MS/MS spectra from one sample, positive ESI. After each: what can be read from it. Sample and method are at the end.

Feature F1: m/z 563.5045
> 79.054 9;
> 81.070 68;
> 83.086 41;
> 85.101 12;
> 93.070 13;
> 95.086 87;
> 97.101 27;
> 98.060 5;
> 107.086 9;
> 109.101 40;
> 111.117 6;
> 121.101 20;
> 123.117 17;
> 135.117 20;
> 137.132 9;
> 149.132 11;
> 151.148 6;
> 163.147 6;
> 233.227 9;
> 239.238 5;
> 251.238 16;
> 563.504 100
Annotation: Composition C36H67O4+; not identified further. Likely class: Glycerolipids. Estimated probability 0.99. Retention 513 s.
Peak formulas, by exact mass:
- m/z 79.054 C6H7+
- m/z 81.070 C6H9+
- m/z 83.086 C6H11+
- m/z 85.101 C6H13+
- m/z 93.070 C7H9+
- m/z 95.086 C7H11+
- m/z 97.101 C7H13+
- m/z 107.086 C8H11+
- m/z 109.101 C8H13+
- m/z 111.117 C8H15+
- m/z 121.101 C9H13+
- m/z 123.117 C9H15+
- m/z 135.117 C10H15+
- m/z 137.132 C10H17+
- m/z 149.132 C11H17+
- m/z 151.148 C11H19+
- m/z 163.147 C12H19+
- m/z 233.227 C17H29+
- m/z 239.238 C16H31O+
- m/z 251.238 C17H31O+
- m/z 563.504 precursor

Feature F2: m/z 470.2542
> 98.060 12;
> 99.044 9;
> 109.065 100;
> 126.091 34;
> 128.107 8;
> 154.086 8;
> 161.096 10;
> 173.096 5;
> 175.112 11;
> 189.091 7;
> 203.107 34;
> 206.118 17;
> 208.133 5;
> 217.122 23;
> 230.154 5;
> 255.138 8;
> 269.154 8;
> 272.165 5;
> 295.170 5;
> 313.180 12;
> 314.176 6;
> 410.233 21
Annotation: Composition C27H36NO6+; not identified further. Estimated probability 0.98. Retention 519 s.
Peak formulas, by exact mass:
- m/z 98.060 C5H8NO+
- m/z 99.044 C5H7O2+
- m/z 109.065 C7H9O+
- m/z 126.091 C7H12NO+
- m/z 128.107 C7H14NO+
- m/z 154.086 C8H12NO2+
- m/z 161.096 C11H13O+
- m/z 173.096 C12H13O+
- m/z 175.112 C12H15O+
- m/z 189.091 C12H13O2+
- m/z 203.107 C13H15O2+
- m/z 206.118 C12H16NO2+
- m/z 208.133 C12H18NO2+
- m/z 217.122 C14H17O2+
- m/z 230.154 C15H20NO+
- m/z 255.138 C17H19O2+
- m/z 269.154 C18H21O2+
- m/z 272.165 C17H22NO2+
- m/z 295.170 C20H23O2+
- m/z 313.180 C20H25O3+
- m/z 314.176 C19H24NO3+
- m/z 410.233 C25H32NO4+ loss of C2H4O2

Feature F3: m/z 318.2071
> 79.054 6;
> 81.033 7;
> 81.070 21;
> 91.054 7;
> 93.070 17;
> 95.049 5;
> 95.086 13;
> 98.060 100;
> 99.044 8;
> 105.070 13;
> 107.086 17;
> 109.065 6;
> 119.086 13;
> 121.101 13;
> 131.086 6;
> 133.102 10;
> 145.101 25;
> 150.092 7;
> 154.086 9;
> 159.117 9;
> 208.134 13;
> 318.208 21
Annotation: Composition C19H28NO3+; not identified further. Estimated probability 0.99. Retention 522 s.
Peak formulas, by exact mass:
- m/z 79.054 C6H7+
- m/z 81.033 C5H5O+
- m/z 81.070 C6H9+
- m/z 91.054 C7H7+
- m/z 93.070 C7H9+
- m/z 95.049 C6H7O+
- m/z 95.086 C7H11+
- m/z 98.060 C5H8NO+
- m/z 99.044 C5H7O2+
- m/z 105.070 C8H9+
- m/z 107.086 C8H11+
- m/z 109.065 C7H9O+
- m/z 119.086 C9H11+
- m/z 121.101 C9H13+
- m/z 131.086 C10H11+
- m/z 133.102 C10H13+
- m/z 145.101 C11H13+
- m/z 150.092 C9H12NO+
- m/z 154.086 C8H12NO2+
- m/z 159.117 C12H15+
- m/z 208.134 C12H18NO2+
- m/z 318.208 precursor

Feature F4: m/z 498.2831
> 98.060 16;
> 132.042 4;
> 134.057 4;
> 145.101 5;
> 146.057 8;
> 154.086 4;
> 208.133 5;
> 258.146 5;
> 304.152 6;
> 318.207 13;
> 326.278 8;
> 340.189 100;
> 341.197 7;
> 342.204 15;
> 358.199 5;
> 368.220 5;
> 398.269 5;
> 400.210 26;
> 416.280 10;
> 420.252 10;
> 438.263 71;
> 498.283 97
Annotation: Composition C27H41NNaO6+; not identified further. Estimated probability 1.00. Retention 525 s.
Peak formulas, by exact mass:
- m/z 98.060 C5H8NO+
- m/z 134.057 C6H9NNaO+
- m/z 145.101 C11H13+
- m/z 146.057 C7H9NNaO+
- m/z 154.086 C8H12NO2+
- m/z 208.133 C12H18NO2+
- m/z 258.146 C14H21NNaO2+
- m/z 304.152 C15H23NNaO4+
- m/z 318.207 C19H28NO3+
- m/z 340.189 C19H27NNaO3+
- m/z 341.197 C18H29O6+
- m/z 342.204 C19H29NNaO3+
- m/z 358.199 C19H29NNaO4+
- m/z 368.220 C21H31NNaO3+
- m/z 398.269 C25H36NO3+
- m/z 416.280 C25H38NO4+ loss of C2H3NaO2
- m/z 438.263 C25H37NNaO4+ loss of C2H4O2
- m/z 498.283 precursor

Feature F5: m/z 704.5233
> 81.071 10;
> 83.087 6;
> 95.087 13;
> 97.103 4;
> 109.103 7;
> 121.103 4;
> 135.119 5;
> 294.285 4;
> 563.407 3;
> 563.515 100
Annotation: Composition C38H75NO8P+; not identified further. Likely class: Glycerophospholipids. Estimated probability 0.91. Retention 523 s.
Peak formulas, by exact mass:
- m/z 563.515 C33H72O4P+

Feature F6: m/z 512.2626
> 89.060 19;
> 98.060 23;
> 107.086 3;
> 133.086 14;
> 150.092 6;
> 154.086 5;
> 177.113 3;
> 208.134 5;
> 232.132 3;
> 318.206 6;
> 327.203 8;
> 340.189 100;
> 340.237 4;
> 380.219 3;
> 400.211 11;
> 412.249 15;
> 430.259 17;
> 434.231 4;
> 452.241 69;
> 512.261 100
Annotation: Composition C27H39NNaO7+; not identified further. Estimated probability 1.00. Retention 522 s.
Peak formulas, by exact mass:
- m/z 98.060 C5H8NO+
- m/z 150.092 C9H12NO+
- m/z 154.086 C8H12NO2+
- m/z 208.134 C12H18NO2+
- m/z 318.206 C19H28NO3+
- m/z 340.189 C19H27NNaO3+
- m/z 412.249 C25H34NO4+
- m/z 430.259 C25H36NO5+ loss of C2H3NaO2
- m/z 434.231 C25H33NNaO4+ loss of C2H6O3
- m/z 452.241 C25H35NNaO5+ loss of C2H4O2
- m/z 512.261 precursor

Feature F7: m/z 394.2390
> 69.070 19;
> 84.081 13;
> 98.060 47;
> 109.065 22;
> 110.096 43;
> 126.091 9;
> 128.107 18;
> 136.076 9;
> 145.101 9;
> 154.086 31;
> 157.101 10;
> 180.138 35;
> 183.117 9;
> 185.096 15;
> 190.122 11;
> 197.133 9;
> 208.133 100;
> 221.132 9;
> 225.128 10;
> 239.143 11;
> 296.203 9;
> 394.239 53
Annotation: Best ion formula, uncertain: C25H32NO3+. Possibly formed in the source. Estimated probability 0.75. Retention 513 s.
Peak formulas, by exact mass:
- m/z 69.070 C5H9+
- m/z 84.081 C5H10N+
- m/z 98.060 C5H8NO+
- m/z 109.065 C7H9O+
- m/z 110.096 C7H12N+
- m/z 126.091 C7H12NO+
- m/z 128.107 C7H14NO+
- m/z 136.076 C8H10NO+
- m/z 145.101 C11H13+
- m/z 154.086 C8H12NO2+
- m/z 157.101 C12H13+
- m/z 180.138 C11H18NO+
- m/z 183.117 C14H15+
- m/z 185.096 C13H13O+
- m/z 190.122 C12H16NO+
- m/z 197.133 C15H17+
- m/z 208.133 C12H18NO2+
- m/z 221.132 C17H17+
- m/z 225.128 C16H17O+
- m/z 239.143 C17H19O+
- m/z 394.239 precursor

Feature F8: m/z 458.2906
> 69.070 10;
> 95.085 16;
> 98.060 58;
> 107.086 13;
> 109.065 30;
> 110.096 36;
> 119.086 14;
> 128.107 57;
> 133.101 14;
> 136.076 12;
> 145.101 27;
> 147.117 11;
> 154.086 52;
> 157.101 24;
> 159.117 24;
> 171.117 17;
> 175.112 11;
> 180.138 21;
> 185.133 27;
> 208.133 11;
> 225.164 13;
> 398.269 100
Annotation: Composition C27H40NO5+; not identified further. Estimated probability 1.00. Retention 525 s.
Peak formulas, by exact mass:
- m/z 69.070 C5H9+
- m/z 95.085 C7H11+
- m/z 98.060 C5H8NO+
- m/z 107.086 C8H11+
- m/z 109.065 C7H9O+
- m/z 110.096 C7H12N+
- m/z 119.086 C9H11+
- m/z 128.107 C7H14NO+
- m/z 133.101 C10H13+
- m/z 136.076 C8H10NO+
- m/z 145.101 C11H13+
- m/z 147.117 C11H15+
- m/z 154.086 C8H12NO2+
- m/z 157.101 C12H13+
- m/z 159.117 C12H15+
- m/z 171.117 C13H15+
- m/z 175.112 C12H15O+
- m/z 180.138 C11H18NO+
- m/z 185.133 C14H17+
- m/z 208.133 C12H18NO2+
- m/z 225.164 C17H21+
- m/z 398.269 C25H36NO3+ loss of C2H4O2

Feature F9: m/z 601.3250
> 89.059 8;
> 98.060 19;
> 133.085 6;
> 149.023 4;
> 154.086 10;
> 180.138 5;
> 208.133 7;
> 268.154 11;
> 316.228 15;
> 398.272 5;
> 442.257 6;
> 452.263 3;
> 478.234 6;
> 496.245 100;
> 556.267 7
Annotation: No confident match or formula. Retention 520 s.

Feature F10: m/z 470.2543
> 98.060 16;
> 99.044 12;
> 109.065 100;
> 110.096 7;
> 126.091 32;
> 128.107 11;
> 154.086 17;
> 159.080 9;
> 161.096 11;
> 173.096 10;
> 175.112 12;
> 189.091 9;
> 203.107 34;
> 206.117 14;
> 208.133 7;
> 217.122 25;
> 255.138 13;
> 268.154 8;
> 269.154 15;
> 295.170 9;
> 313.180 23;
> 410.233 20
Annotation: Composition C27H36NO6+; not identified further. Estimated probability 0.98. Retention 524 s.
Peak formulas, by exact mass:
- m/z 98.060 C5H8NO+
- m/z 99.044 C5H7O2+
- m/z 109.065 C7H9O+
- m/z 110.096 C7H12N+
- m/z 126.091 C7H12NO+
- m/z 128.107 C7H14NO+
- m/z 154.086 C8H12NO2+
- m/z 159.080 C11H11O+
- m/z 161.096 C11H13O+
- m/z 173.096 C12H13O+
- m/z 175.112 C12H15O+
- m/z 189.091 C12H13O2+
- m/z 203.107 C13H15O2+
- m/z 206.117 C12H16NO2+
- m/z 208.133 C12H18NO2+
- m/z 217.122 C14H17O2+
- m/z 255.138 C17H19O2+
- m/z 268.154 C14H22NO4+
- m/z 269.154 C18H21O2+
- m/z 295.170 C20H23O2+
- m/z 313.180 C20H25O3+
- m/z 410.233 C25H32NO4+ loss of C2H4O2

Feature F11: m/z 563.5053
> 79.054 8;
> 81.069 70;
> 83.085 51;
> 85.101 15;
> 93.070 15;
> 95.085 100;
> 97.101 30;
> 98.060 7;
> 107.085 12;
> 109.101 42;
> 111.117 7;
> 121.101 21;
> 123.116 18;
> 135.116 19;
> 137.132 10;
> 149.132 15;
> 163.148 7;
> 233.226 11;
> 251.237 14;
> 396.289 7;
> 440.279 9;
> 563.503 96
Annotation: C36H67O4+; most likely C36H68O5 as [M+H-H2O]+. No structure assigned. Likely class: Glycerolipids. Estimated probability 0.92. Retention 521 s.
Peak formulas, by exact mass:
- m/z 79.054 C6H7+
- m/z 81.069 C6H9+
- m/z 83.085 C6H11+
- m/z 85.101 C6H13+
- m/z 93.070 C7H9+
- m/z 95.085 C7H11+
- m/z 97.101 C7H13+
- m/z 107.085 C8H11+
- m/z 109.101 C8H13+
- m/z 111.117 C8H15+
- m/z 121.101 C9H13+
- m/z 123.116 C9H15+
- m/z 135.116 C10H15+
- m/z 137.132 C10H17+
- m/z 149.132 C11H17+
- m/z 163.148 C12H19+
- m/z 233.226 C17H29+
- m/z 251.237 C17H31O+
- m/z 563.503 precursor

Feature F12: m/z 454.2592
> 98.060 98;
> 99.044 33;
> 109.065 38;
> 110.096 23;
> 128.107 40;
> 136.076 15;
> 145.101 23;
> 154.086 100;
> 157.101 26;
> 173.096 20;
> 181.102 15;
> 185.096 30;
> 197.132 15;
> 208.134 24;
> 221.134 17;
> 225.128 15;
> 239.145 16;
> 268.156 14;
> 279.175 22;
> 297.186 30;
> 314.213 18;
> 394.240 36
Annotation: Composition C27H36NO5+; not identified further. Estimated probability 0.99. Retention 521 s.
Peak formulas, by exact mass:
- m/z 98.060 C5H8NO+
- m/z 99.044 C5H7O2+
- m/z 109.065 C7H9O+
- m/z 110.096 C7H12N+
- m/z 128.107 C7H14NO+
- m/z 136.076 C8H10NO+
- m/z 145.101 C11H13+
- m/z 154.086 C8H12NO2+
- m/z 157.101 C12H13+
- m/z 173.096 C12H13O+
- m/z 181.102 C14H13+
- m/z 185.096 C13H13O+
- m/z 197.132 C15H17+
- m/z 208.134 C12H18NO2+
- m/z 225.128 C16H17O+
- m/z 279.175 C20H23O+

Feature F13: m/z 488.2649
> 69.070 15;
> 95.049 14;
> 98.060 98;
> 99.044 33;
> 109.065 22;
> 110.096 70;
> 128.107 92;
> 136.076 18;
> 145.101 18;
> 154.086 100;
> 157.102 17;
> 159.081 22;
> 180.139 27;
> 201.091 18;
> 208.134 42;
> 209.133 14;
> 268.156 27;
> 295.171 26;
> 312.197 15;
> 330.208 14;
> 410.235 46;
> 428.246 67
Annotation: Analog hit: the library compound | CC(=O)OC(C)C=CC(=O)NC1CC(C)C(CC=C(C)C=CC2OC(C)(O)CC3(CO3)C2O)OC1C | [M+H-2H2O]+ | delta +15.9949 | +O. That gives C27H38NO7+. The link is tentative. Retention 514 s.
Peak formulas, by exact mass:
- m/z 69.070 C5H9+
- m/z 95.049 C6H7O+
- m/z 98.060 C5H8NO+
- m/z 99.044 C5H7O2+
- m/z 109.065 C7H9O+
- m/z 110.096 C7H12N+
- m/z 128.107 C7H14NO+
- m/z 145.101 C11H13+
- m/z 154.086 C8H12NO2+
- m/z 157.102 C12H13+
- m/z 159.081 C11H11O+
- m/z 180.139 C11H18NO+
- m/z 201.091 C13H13O2+
- m/z 208.134 C12H18NO2+

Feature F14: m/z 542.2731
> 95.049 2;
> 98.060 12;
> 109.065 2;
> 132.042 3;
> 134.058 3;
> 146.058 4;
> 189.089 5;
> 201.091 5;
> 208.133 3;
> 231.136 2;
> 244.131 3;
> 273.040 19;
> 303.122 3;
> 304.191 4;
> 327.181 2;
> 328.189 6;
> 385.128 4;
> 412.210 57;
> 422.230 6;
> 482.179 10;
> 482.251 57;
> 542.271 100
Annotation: C28H41NNaO8+; most likely C28H41NO8 as [M+Na]+. No structure assigned. Estimated probability 1.00. Retention 524 s.
Peak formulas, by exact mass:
- m/z 95.049 C6H7O+
- m/z 98.060 C5H8NO+
- m/z 109.065 C7H9O+
- m/z 132.042 C6H7NNaO+
- m/z 134.058 C6H9NNaO+
- m/z 146.058 C7H9NNaO+
- m/z 189.089 C10H14NaO2+
- m/z 201.091 C13H13O2+
- m/z 208.133 C12H18NO2+
- m/z 244.131 C13H19NNaO2+
- m/z 273.040 C14H9O6+
- m/z 303.122 C17H19O5+
- m/z 304.191 C18H26NO3+
- m/z 327.181 C17H27O6+
- m/z 328.189 C18H27NNaO3+
- m/z 412.210 C22H31NNaO5+
- m/z 422.230 C24H33NNaO4+
- m/z 482.251 C26H37NNaO6+ loss of C2H4O2
- m/z 542.271 precursor

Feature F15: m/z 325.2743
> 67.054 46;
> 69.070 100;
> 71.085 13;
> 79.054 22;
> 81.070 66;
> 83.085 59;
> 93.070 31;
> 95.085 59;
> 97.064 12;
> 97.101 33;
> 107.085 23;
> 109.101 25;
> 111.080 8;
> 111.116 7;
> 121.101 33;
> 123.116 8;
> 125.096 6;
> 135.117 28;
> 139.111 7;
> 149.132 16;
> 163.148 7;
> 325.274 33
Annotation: Composition C20H37O3+; not identified further. Likely class: Glycerolipids. Estimated probability 1.00. Retention 516 s.
Peak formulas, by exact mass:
- m/z 67.054 C5H7+
- m/z 69.070 C5H9+
- m/z 71.085 C5H11+
- m/z 79.054 C6H7+
- m/z 81.070 C6H9+
- m/z 83.085 C6H11+
- m/z 93.070 C7H9+
- m/z 95.085 C7H11+
- m/z 97.064 C6H9O+
- m/z 97.101 C7H13+
- m/z 107.085 C8H11+
- m/z 109.101 C8H13+
- m/z 111.080 C7H11O+
- m/z 111.116 C8H15+
- m/z 121.101 C9H13+
- m/z 123.116 C9H15+
- m/z 125.096 C8H13O+
- m/z 135.117 C10H15+
- m/z 139.111 C9H15O+
- m/z 149.132 C11H17+
- m/z 163.148 C12H19+
- m/z 325.274 precursor

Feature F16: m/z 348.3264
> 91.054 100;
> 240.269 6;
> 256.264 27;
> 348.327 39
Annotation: Composition C23H42NO+; not identified further. Likely class: Benzene and substituted derivatives. Estimated probability 1.00. Retention 514 s.
Peak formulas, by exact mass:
- m/z 91.054 C7H7+
- m/z 240.269 C16H34N+
- m/z 256.264 C16H34NO+ loss of C7H8
- m/z 348.327 precursor

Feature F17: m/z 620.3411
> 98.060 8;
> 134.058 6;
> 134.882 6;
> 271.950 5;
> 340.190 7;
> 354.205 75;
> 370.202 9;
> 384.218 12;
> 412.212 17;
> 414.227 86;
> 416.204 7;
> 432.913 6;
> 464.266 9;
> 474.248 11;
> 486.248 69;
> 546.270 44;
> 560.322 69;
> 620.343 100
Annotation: Not annotated. Retention 519 s.

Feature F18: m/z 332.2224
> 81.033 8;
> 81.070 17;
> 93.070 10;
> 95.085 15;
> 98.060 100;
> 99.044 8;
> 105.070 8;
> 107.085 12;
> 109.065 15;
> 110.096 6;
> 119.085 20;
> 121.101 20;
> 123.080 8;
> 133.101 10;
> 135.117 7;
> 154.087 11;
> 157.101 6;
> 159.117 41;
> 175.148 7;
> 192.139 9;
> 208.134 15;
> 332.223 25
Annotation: Composition C20H30NO3+; not identified further. Possibly formed in the source. Estimated probability 1.00. Retention 517 s.
Peak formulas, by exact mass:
- m/z 81.033 C5H5O+
- m/z 81.070 C6H9+
- m/z 93.070 C7H9+
- m/z 95.085 C7H11+
- m/z 98.060 C5H8NO+
- m/z 99.044 C5H7O2+
- m/z 105.070 C8H9+
- m/z 107.085 C8H11+
- m/z 109.065 C7H9O+
- m/z 110.096 C7H12N+
- m/z 119.085 C9H11+
- m/z 121.101 C9H13+
- m/z 123.080 C8H11O+
- m/z 133.101 C10H13+
- m/z 135.117 C10H15+
- m/z 154.087 C8H12NO2+
- m/z 157.101 C12H13+
- m/z 159.117 C12H15+
- m/z 175.148 C13H19+
- m/z 192.139 C12H18NO+
- m/z 208.134 C12H18NO2+
- m/z 332.223 precursor

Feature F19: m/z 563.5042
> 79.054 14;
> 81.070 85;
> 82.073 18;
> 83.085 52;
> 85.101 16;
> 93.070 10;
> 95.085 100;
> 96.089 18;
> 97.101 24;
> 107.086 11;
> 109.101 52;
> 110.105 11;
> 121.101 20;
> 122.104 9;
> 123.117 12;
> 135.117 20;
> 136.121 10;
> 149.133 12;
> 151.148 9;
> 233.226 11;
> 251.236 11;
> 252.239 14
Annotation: C36H67O4+; most likely C36H68O5 as [M+H-H2O]+. No structure assigned. Likely class: Glycerolipids. Estimated probability 0.90. Retention 526 s.
Peak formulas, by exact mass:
- m/z 79.054 C6H7+
- m/z 81.070 C6H9+
- m/z 83.085 C6H11+
- m/z 85.101 C6H13+
- m/z 93.070 C7H9+
- m/z 95.085 C7H11+
- m/z 97.101 C7H13+
- m/z 107.086 C8H11+
- m/z 109.101 C8H13+
- m/z 121.101 C9H13+
- m/z 123.117 C9H15+
- m/z 135.117 C10H15+
- m/z 149.133 C11H17+
- m/z 151.148 C11H19+
- m/z 233.226 C17H29+
- m/z 251.236 C17H31O+

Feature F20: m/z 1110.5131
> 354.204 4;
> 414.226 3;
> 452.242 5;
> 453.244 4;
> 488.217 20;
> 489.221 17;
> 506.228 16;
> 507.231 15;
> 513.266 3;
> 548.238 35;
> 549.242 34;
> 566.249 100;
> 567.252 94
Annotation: Unassigned. Retention 514 s.

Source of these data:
Sample origin: Burkholderia
Mass spectrometer: Orbitrap ID-X
Preparation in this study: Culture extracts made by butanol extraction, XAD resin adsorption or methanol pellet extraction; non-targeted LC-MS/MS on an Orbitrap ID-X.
Extract: butanol
Method: Orbitrap ID-X LC-MS/MS
Medium: M9
Dataset: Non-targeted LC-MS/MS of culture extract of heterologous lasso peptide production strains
